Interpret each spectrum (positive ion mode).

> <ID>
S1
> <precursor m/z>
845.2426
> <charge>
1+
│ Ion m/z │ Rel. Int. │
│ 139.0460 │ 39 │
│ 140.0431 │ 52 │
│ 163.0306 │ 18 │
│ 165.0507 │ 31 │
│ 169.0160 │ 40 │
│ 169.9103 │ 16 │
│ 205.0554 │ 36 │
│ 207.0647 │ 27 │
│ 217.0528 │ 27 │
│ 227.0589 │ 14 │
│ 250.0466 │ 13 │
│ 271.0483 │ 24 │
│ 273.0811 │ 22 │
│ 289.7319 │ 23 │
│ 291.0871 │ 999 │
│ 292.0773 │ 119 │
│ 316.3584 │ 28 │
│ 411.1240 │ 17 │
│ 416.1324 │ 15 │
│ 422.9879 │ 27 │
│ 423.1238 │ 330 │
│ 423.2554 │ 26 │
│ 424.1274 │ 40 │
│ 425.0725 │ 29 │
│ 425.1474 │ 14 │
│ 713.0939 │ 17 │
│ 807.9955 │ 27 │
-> Composition C40H45O20+; not identified further. Class: Flavonoids. Confidence 0.94. It comes off at 2.0 min.
Structure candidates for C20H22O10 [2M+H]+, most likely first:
Oc1ccc(C2Oc3cc(OC4OCC(O)C(O)C4O)cc(O)c3CC2O)cc1O: 0.30
OCC1OC(Oc2cc(O)c3c(c2)OC(c2ccc(O)c(O)c2)C(O)C3)C(O)C1O: 0.08
none of these: 0.62
Annotated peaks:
291.0871 = C15H15O6+
423.1238 = C27H19O5+

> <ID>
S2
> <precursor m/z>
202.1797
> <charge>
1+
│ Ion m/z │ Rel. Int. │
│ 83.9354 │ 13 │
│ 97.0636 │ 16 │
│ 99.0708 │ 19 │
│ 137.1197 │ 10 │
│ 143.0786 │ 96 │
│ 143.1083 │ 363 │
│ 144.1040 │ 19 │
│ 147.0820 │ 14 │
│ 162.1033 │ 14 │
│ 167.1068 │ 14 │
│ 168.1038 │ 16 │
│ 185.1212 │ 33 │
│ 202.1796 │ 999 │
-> Composition C11H24NO2+; not identified further. Confidence 0.99. It comes off at 2.7 min.
Structure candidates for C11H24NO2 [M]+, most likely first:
Hexanoylcholine, CCCCCC(=O)OCC[N+](C)(C)C: 0.09
2-(2,3-dimethylbutanoyloxy)ethyl-trimethylazanium, CC(C)C(C)C(=O)OCC[N+](C)(C)C: 0.04
none of these: 0.87
Annotated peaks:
97.0636 = C6H9O+
143.1083 = C8H15O2+ (C3H9N lost)
202.1796 = C11H24NO2+ (precursor)

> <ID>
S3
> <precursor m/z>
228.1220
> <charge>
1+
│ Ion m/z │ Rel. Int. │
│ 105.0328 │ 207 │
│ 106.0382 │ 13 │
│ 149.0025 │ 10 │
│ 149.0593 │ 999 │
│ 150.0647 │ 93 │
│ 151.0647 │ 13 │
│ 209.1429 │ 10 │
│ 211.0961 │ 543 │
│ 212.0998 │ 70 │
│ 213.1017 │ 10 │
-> Composition C11H18NO4+; not identified further. Class: Benzene and substituted derivatives. Confidence 1.00. It comes off at 3.3 min.
Annotated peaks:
105.0328 = C7H5O+
149.0593 = C9H9O2+ (C2H9NO2 lost)
211.0961 = C11H15O4+ (NH3 lost)

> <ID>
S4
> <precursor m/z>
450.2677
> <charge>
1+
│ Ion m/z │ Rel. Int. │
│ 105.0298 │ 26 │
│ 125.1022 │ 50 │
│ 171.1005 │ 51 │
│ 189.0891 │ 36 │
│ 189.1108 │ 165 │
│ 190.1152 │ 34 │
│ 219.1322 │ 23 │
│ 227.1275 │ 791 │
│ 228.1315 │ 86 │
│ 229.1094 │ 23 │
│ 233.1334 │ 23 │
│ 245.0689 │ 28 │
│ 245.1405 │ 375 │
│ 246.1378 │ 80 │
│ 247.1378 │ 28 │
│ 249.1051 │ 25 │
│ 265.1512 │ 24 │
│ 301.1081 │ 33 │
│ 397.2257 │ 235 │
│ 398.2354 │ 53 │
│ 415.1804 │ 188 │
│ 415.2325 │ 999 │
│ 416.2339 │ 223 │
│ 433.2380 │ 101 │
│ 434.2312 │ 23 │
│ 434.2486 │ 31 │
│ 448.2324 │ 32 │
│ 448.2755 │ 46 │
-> Ion formula probably C21H40NO9+. It comes off at 4.3 min.
Annotated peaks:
171.1005 = C9H15O3+
189.1108 = C9H17O4+
227.1275 = C12H19O4+
245.1405 = C12H21O5+
397.2257 = C21H33O7+ (2 H2O + NH3 lost)
398.2354 = C17H36NO9+ (C4H4 lost)
415.2325 = C21H35O8+ (H2O + NH3 lost)

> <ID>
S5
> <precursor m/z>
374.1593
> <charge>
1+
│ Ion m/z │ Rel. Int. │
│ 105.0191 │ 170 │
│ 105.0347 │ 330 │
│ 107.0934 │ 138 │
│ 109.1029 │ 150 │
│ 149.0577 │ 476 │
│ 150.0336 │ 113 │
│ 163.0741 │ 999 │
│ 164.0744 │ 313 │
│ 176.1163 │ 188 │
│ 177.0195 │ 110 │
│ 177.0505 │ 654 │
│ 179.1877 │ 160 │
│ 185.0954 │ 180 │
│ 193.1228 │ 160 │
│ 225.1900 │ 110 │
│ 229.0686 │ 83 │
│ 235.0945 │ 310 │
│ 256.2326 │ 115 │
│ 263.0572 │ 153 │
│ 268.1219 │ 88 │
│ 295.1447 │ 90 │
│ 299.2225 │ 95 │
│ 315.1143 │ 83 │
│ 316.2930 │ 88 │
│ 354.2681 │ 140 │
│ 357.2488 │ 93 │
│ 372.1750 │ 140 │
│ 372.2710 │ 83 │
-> Composition C20H24NO6+; not identified further. Confidence 0.94. It comes off at 6.0 min.
Annotated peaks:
105.0191 = C3H5O4+
105.0347 = C7H5O+
109.1029 = C8H13+
163.0741 = C10H11O2+
177.0195 = C9H5O4+
185.0954 = C13H13O+
193.1228 = C12H17O2+
229.0686 = C10H13O6+
235.0945 = C13H15O4+
263.0572 = C13H11O6+

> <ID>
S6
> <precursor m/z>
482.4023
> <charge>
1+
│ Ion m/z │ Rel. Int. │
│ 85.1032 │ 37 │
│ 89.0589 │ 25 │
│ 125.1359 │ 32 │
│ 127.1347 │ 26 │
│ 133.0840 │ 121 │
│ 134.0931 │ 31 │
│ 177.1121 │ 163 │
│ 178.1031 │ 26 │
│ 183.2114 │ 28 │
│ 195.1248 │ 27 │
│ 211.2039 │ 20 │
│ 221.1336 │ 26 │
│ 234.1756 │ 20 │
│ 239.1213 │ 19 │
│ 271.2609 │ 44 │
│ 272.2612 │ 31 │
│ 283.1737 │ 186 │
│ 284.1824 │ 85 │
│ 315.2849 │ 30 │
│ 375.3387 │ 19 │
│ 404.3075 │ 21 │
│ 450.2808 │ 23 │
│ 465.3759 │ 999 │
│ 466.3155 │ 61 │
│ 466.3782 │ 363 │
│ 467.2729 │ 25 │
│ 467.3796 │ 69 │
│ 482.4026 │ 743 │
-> Composition C25H56NO7+; not identified further. Class: Organooxygen compounds. Confidence 0.94. It comes off at 6.6 min.
Annotated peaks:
283.1737 = C12H27O7+
465.3759 = C25H53O7+ (NH3 lost)
482.4026 = C25H56NO7+ (precursor)

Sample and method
Species: Homo sapiens
Mass spectrometer: maXis
Preparation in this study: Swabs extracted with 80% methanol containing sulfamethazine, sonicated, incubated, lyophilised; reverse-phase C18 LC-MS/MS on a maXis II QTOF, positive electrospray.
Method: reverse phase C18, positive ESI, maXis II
Clinical group: deceased
Treatment: decomposition of donor body outdoors
Extract: 80% methanol
Material: skin swab
Title: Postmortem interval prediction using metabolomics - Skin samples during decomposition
